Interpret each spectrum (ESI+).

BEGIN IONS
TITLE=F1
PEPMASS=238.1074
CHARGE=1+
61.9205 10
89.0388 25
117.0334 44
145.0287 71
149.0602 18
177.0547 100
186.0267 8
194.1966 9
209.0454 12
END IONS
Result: Ion formula C12H16NO4+; adduct and structure open. Class: Cinnamic acids and derivatives.
Peaks:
- 89.0388: C7H5+
- 117.0334: C8H5O+
- 145.0287: C9H5O2+
- 149.0602: C9H9O2+
- 177.0547: C10H9O3+

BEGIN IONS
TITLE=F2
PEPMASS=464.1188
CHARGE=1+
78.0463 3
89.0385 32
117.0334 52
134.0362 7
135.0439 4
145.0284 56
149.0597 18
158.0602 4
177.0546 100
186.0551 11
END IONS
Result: Ion formula C21H22NO11+; adduct and structure open.
Peaks:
- 89.0385: C7H5+
- 117.0334: C8H5O+
- 135.0439: C8H7O2+
- 145.0284: C9H5O2+
- 149.0597: C9H9O2+
- 177.0546: C10H9O3+
- 186.0551: C11H8NO2+

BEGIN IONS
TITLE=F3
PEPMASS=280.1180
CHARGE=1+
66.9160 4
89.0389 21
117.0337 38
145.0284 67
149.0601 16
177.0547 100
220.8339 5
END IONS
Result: Ion formula C14H18NO5+; adduct and structure open.
Peaks:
- 89.0389: C7H5+
- 117.0337: C8H5O+
- 145.0284: C9H5O2+
- 149.0601: C9H9O2+
- 177.0547: C10H9O3+

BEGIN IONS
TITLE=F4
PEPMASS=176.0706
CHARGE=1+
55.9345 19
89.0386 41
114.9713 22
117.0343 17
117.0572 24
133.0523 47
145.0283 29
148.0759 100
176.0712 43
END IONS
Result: Ion formula C10H10NO2+; adduct and structure open.
Peaks:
- 89.0386: C7H5+
- 117.0343: C8H5O+
- 117.0572: C8H7N+•
- 133.0523: C8H7NO+•
- 145.0283: C9H5O2+
- 148.0759: C9H10NO+
- 176.0712: C10H10NO2+ precursor

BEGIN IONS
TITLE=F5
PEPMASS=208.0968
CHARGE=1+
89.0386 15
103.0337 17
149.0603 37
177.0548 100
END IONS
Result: Ion formula C11H14NO3+; adduct and structure open.
Peaks:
- 89.0386: C7H5+
- 149.0603: C9H9O2+
- 177.0548: C10H9O3+

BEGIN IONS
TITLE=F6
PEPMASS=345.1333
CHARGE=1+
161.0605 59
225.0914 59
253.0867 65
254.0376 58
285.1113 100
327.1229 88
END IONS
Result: Ion formula C19H21O6+; adduct and structure open.
Peaks:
- 161.0605: C10H9O2+
- 225.0914: C15H13O2+
- 253.0867: C16H13O3+
- 285.1113: C17H17O4+
- 327.1229: C19H19O5+

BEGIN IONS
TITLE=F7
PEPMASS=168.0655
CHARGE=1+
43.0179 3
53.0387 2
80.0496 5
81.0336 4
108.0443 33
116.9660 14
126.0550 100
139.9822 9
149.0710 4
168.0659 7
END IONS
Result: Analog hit: Acetaminophen | CC(=O)Nc1ccc(O)cc1 | [M+H]+ | delta +15.9949 | +O. 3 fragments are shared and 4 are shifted. So [M+H]+ of C8H9NO3. The link is tentative.
Peaks:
- 43.0179: C2H3O+
- 53.0387: C4H5+
- 80.0496: C5H6N+
- 81.0336: C5H5O+
- 108.0443: C6H6NO+
- 126.0550: C6H8NO2+
- 168.0659: C8H10NO3+ precursor

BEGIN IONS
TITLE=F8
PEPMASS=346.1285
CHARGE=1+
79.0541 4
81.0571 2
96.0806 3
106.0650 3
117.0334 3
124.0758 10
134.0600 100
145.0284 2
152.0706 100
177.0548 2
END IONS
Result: C18H20NO6+; most likely C18H19NO6 as [M+H]+. No structure assigned. Class: Cinnamic acids and derivatives.
Ranked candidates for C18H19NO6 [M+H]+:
- 9% COc1cc(C=CC(=O)OCc2cnc(C)c(O)c2CO)ccc1O (in silico)
- 3% COc1cc(C=CC(=O)OCc2c(CO)cnc(C)c2O)ccc1O (in silico)
- 88% something else
Peaks:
- 79.0541: C6H7+
- 124.0758: C7H10NO+
- 134.0600: C8H8NO+
- 152.0706: C8H10NO2+

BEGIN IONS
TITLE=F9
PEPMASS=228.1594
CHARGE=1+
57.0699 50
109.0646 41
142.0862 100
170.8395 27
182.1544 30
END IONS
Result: C12H22NO3+; most likely C12H21NO3 as [M+H]+. No structure assigned.
Peaks:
- 57.0699: C4H9+
- 109.0646: C7H9O+
- 142.0862: C7H12NO2+
- 182.1544: C11H20NO+

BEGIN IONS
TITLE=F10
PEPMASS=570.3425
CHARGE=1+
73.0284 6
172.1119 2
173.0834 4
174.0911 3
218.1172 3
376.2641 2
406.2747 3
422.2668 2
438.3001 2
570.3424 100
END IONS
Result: Level 4: C33H48NO7+.
Peaks:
- 73.0284: C3H5O2+
- 172.1119: C12H14N+
- 173.0834: C11H11NO+•
- 174.0911: C11H12NO+
- 218.1172: C13H16NO2+
- 376.2641: C26H34NO+
- 406.2747: C27H36NO2+
- 422.2668: C24H38O6+•
- 438.3001: C28H40NO3+
- 570.3424: C33H48NO7+ precursor

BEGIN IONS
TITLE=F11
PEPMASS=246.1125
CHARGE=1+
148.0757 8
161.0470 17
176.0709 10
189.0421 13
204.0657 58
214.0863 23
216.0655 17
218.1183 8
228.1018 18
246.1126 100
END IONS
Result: Ion formula C14H16NO3+; adduct and structure open.
Peaks:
- 148.0757: C9H10NO+
- 161.0470: C9H7NO2+•
- 176.0709: C10H10NO2+
- 189.0421: C10H7NO3+•
- 204.0657: C11H10NO3+
- 214.0863: C13H12NO2+
- 216.0655: C12H10NO3+
- 218.1183: C13H16NO2+
- 228.1018: C14H14NO2+
- 246.1126: C14H16NO3+ precursor

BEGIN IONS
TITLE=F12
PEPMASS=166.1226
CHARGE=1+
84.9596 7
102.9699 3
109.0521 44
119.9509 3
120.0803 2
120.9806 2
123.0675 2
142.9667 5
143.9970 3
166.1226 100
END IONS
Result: Ion formula C10H16NO+; adduct and structure open.
Peaks:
- 109.0521: C6H7NO+•
- 120.0803: C8H10N+
- 166.1226: C10H16NO+ precursor

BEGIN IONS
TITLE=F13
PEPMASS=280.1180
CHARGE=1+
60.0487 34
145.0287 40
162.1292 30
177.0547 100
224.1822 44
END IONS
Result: Ion formula C14H18NO5+; adduct and structure open.
Peaks:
- 145.0287: C9H5O2+
- 177.0547: C10H9O3+

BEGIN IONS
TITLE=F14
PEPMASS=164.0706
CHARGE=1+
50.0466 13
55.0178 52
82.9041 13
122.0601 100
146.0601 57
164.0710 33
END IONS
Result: Ion formula C9H10NO2+; adduct and structure open.
Peaks:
- 55.0178: C3H3O+
- 122.0601: C7H8NO+
- 146.0601: C9H8NO+
- 164.0710: C9H10NO2+ precursor

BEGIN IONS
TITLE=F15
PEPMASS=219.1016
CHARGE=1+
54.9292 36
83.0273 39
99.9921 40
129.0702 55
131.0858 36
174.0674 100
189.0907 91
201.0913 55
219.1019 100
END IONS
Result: Ion formula C13H15O3+; adduct and structure open.
Peaks:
- 129.0702: C10H9+
- 131.0858: C10H11+
- 174.0674: C11H10O2+•
- 189.0907: C12H13O2+
- 201.0913: C13H13O2+
- 219.1019: C13H15O3+ precursor

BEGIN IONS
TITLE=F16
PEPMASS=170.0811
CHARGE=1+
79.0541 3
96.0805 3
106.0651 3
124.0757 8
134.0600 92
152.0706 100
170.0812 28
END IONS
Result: Putatively pyridoxine (C8H11NO3, [M+H]+): Cc1ncc(CO)c(CO)c1O. (Organoheterocyclic compounds / Pyridines and derivatives).
Peaks:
- 79.0541: C6H7+
- 96.0805: C6H10N+
- 106.0651: C7H8N+
- 124.0757: C7H10NO+
- 134.0600: C8H8NO+
- 152.0706: C8H10NO2+
- 170.0812: C8H12NO3+ precursor

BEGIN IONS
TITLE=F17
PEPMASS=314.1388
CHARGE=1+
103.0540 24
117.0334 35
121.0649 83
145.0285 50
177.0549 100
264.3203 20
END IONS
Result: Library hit: feruloyltyramine; C18H19NO4; [M+H]+; c1cc(CCNC(=O)C=Cc2ccc(O)c(OC)c2)ccc1O. Class: Phenols.
Peaks:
- 103.0540: C8H7+
- 117.0334: C8H5O+
- 121.0649: C8H9O+ (piece *CCc1ccc(O)cc1)
- 145.0285: C9H5O2+
- 177.0549: C10H9O3+ feruloyl acylium

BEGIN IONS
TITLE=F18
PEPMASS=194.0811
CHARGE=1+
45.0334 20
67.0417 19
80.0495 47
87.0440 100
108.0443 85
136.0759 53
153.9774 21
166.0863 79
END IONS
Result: Ion formula C10H12NO3+; adduct and structure open.
Ranked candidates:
- 49% 4-[2-formyl-5-(hydroxymethyl)pyrrol-1-yl]butanoic acid, O=Cc1ccc(CO)n1CCCC(=O)O as [M+H-H2O]+
- 9% CCC1C(=O)OCc2ccc(C=O)n21 as [M+H]+
- 42% something else
Peaks:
- 45.0334: C2H5O+
- 80.0495: C5H6N+
- 87.0440: C4H7O2+
- 108.0443: C6H6NO+
- 136.0759: C8H10NO+
- 166.0863: C9H12NO2+

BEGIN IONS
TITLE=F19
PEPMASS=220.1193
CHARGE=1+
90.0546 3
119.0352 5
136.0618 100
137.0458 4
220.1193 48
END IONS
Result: C10H13N5O, seen as [M+H]+; assigned to Zeatin, CC(=CCNc1nc[nH]c2ncnc1-2)CO. Class: Imidazopyrimidines.
Ranked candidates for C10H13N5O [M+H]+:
- 90% Zeatin, CC(=CCNc1nc[nH]c2ncnc1-2)CO
- 10% something else
Peaks:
- 119.0352: C5H3N4+ (piece *c1nc[nH]c2ncnc1-2)
- 136.0618: C5H6N5+ protonated adenine
- 220.1193: C10H14N5O+ precursor

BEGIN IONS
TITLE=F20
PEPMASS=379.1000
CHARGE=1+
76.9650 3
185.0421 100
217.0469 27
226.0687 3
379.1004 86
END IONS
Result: C16H20NaO9+; most likely C16H20O9 as [M+Na]+. No structure assigned.
Ranked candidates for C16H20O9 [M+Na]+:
- 35% COc1cc(C=CC(=O)O)ccc1OC1OC(CO)C(O)C(O)C1O
- 8% COc1ccc(C=CC(=O)O)cc1OC1OC(CO)C(O)C(O)C1O
- 8% Gentiopicroside, C=CC1C2=CCOC(=O)C2=COC1OC1OC(CO)C(O)C(O)C1O
- 49% something else
Peaks:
- 185.0421: C6H10NaO5+
- 217.0469: C10H10NaO4+
- 379.1004: C16H20NaO9+ precursor

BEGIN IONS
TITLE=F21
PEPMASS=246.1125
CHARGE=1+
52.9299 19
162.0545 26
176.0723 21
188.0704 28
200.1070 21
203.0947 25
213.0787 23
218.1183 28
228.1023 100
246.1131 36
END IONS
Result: Ion formula C14H16NO3+; adduct and structure open.
Peaks:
- 162.0545: C9H8NO2+
- 188.0704: C11H10NO2+
- 200.1070: C13H14NO+
- 203.0947: C12H13NO2+•
- 213.0787: C13H11NO2+•
- 218.1183: C13H16NO2+
- 228.1023: C14H14NO2+
- 246.1131: C14H16NO3+ precursor

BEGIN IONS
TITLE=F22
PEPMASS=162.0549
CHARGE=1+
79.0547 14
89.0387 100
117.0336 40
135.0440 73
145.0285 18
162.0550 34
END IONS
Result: Ion formula C9H8NO2+; adduct and structure open.
Peaks:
- 79.0547: C6H7+
- 89.0387: C7H5+
- 117.0336: C8H5O+
- 135.0440: C8H7O2+
- 145.0285: C9H5O2+
- 162.0550: C9H8NO2+ precursor

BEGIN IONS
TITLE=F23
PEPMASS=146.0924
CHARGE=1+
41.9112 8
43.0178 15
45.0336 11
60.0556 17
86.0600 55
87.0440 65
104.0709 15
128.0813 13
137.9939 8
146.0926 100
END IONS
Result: C5H11N3O2, seen as [M+H]+. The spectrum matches 4-guanidinobutanoic acid, N=C(N)NCCCC(=O)O (MSI level 2). (Carboxylic acids and derivatives).
Peaks:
- 43.0178: C2H3O+
- 45.0336: C2H5O+
- 86.0600: C4H8NO+
- 87.0440: C4H7O2+ (piece *CCCC(=O)O)
- 104.0709: C4H10NO2+
- 128.0813: C5H10N3O+
- 146.0926: C5H12N3O2+ precursor

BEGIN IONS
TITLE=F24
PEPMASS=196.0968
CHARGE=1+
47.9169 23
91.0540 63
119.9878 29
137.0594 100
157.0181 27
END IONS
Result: Ion formula C10H14NO3+; adduct and structure open. Class: Phenols.
Peaks:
- 91.0540: C7H7+
- 137.0594: C8H9O2+

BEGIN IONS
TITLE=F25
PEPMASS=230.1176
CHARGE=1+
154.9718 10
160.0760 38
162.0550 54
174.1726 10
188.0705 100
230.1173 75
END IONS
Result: Ion formula C14H16NO2+; adduct and structure open. Class: Indoles and derivatives.
Peaks:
- 160.0760: C10H10NO+
- 162.0550: C9H8NO2+
- 188.0705: C11H10NO2+
- 230.1173: C14H16NO2+ precursor
